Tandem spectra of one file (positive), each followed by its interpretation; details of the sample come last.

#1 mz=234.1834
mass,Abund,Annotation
234.1864,1.7,
144.0774,1.5,
130.1192,1.4,
122.0951,8.1,C8H12N+
120.0410,1.0,
107.0769,1.3,
106.0718,8.8,
105.0681,100.0,C8H9+
103.0525,13.1,C8H7+
95.0830,11.9,
95.0458,1.7,
ID: Ion formula C15H24NO+; adduct and structure open. Confidence 1.00. Observed at 510 s.

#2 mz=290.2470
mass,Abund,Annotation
290.2475,9.0,C19H32NO+ (precursor)
186.1837,2.3,
123.0977,1.2,
122.0948,17.4,C8H12N+
106.0713,10.7,
105.0682,100.0,C8H9+
103.0523,4.6,C8H7+
95.0838,4.4,C7H11+
ID: Likely formula C19H31NO ([M+H]+, ion C19H32NO+). Likely class: Fatty Acyls. Confidence 0.96. Observed at 659 s.
Structure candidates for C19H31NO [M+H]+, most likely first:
N-(2-phenylethyl)undecanamide, CCCCCCCCCCC(=O)NCCc1ccccc1 (in silico) 0.20
not listed 0.80

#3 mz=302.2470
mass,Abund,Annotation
302.2468,11.1,C20H32NO+ (precursor)
204.1372,1.9,
190.1228,1.8,
148.0745,4.0,
130.0631,1.3,
123.0976,1.8,
122.0946,17.6,C8H12N+
106.0716,9.0,
105.0680,100.0,C8H9+
103.0519,3.8,
97.0994,3.0,
95.0831,1.8,
ID: Ion formula C20H32NO+; adduct and structure open. Likely class: Fatty Acyls. Confidence 1.00. Observed at 667 s.

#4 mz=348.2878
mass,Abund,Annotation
348.2907,1.4,
332.2851,1.8,
331.2813,3.6,
330.2784,30.8,C22H36NO+ (loss of H2O)
252.2299,1.3,
204.1374,1.7,C13H18NO+
190.1246,2.8,
149.0767,2.9,
148.0742,16.0,C9H10NO+
123.0967,1.6,
122.0954,18.7,C8H12N+
121.0990,2.0,C9H13+
109.0990,1.5,C8H13+
106.0717,6.2,
105.0683,100.0,C8H9+
103.0519,2.3,
97.0992,1.5,C7H13+
95.0834,2.4,C7H11+
ID: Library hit: 3-hydroxytetradecanoyl phenethylamine; C22H37NO2; [M+H]+; CCCCCCCCCCCC(O)CC(=O)NCCc1ccccc1. Chain, branch and double-bond positions are not determined. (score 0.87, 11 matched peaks). Observed at 690 s.

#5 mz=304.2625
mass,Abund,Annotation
304.2626,12.0,C20H34NO+ (precursor)
200.2002,2.1,C12H26NO+
123.0987,1.9,
122.0949,20.2,C8H12N+
106.0714,7.3,
105.0682,100.0,C8H9+
103.0527,4.7,C8H7+
95.0838,2.0,
ID: Formula C20H33NO, ion [M+H]+. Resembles Phenylethylamide 303.3 (CCCCCCCCCCCC(=O)NCCc1ccccc1) but not peak for peak; possibly an isomer. Branching and double-bond position are not determined by this spectrum. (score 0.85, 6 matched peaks). Observed at 701 s.

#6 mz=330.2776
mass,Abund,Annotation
330.2784,23.2,C22H36NO+ (precursor)
326.3807,1.1,
218.1517,2.9,
204.1407,1.3,
191.1778,1.3,
190.1220,3.2,
186.2190,1.3,
148.0746,2.6,
135.1147,1.5,
130.0626,2.8,
122.0954,24.7,C8H12N+
121.1005,1.2,
111.1143,1.2,
109.1002,2.6,
106.0722,5.1,
105.0681,100.0,C8H9+
103.0520,3.6,
95.0843,1.9,
ID: Ion formula C22H36NO+; adduct and structure open. Confidence 1.00. Observed at 723 s.

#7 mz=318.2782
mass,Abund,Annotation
318.2792,15.5,C21H36NO+ (precursor)
214.2140,2.9,
185.8900,1.0,
184.8876,1.5,
123.0966,1.3,
122.0949,29.9,C8H12N+
109.0996,1.8,
106.0714,9.8,
105.0683,100.0,C8H9+
103.0515,2.6,
95.0840,1.3,
ID: Ion formula C21H36NO+; adduct and structure open. Confidence 1.00. Observed at 728 s.

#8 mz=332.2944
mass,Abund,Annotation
332.2937,19.7,C22H38NO+ (precursor)
228.2325,1.6,
123.0993,1.5,
122.0948,26.6,C8H12N+
106.0716,8.5,
105.0681,100.0,C8H9+
103.0524,4.7,C8H7+
95.0841,3.0,
ID: Likely formula C22H37NO ([M+H]+, ion C22H38NO+). Confidence 0.98. Observed at 767 s.
Structure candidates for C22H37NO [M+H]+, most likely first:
phenylethylamide 331, CCCCCCCCCCCCCC(=O)NCCc1ccccc1 0.30
not listed 0.70

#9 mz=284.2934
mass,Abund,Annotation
284.2946,100.0,C18H38NO+ (precursor)
214.2184,1.1,
200.2001,1.1,C12H26NO+ (loss of C6H12)
158.1539,1.6,
136.1137,0.9,
135.1157,1.0,C10H15+
135.0013,0.8,
130.1218,2.1,C7H16NO+
129.9899,0.8,
121.1019,0.8,
116.1052,3.4,C6H14NO+
113.9627,0.7,
111.1144,1.3,C8H15+
109.0982,1.0,
102.0896,10.3,C5H12NO+
97.1005,2.2,C7H13+
97.0613,1.0,
95.0837,2.3,C7H11+
ID: Ion formula C18H38NO+; adduct and structure open. Confidence 1.00. Observed at 799 s.

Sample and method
Species: Xenorhabdus
Mass spectrometer: impact
Study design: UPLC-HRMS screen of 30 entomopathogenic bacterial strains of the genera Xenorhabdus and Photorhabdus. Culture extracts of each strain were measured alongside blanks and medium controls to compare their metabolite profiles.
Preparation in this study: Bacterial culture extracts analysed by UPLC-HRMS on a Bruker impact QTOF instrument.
Project: Xenorhabdus Photorhabdus GoetheUni
Repository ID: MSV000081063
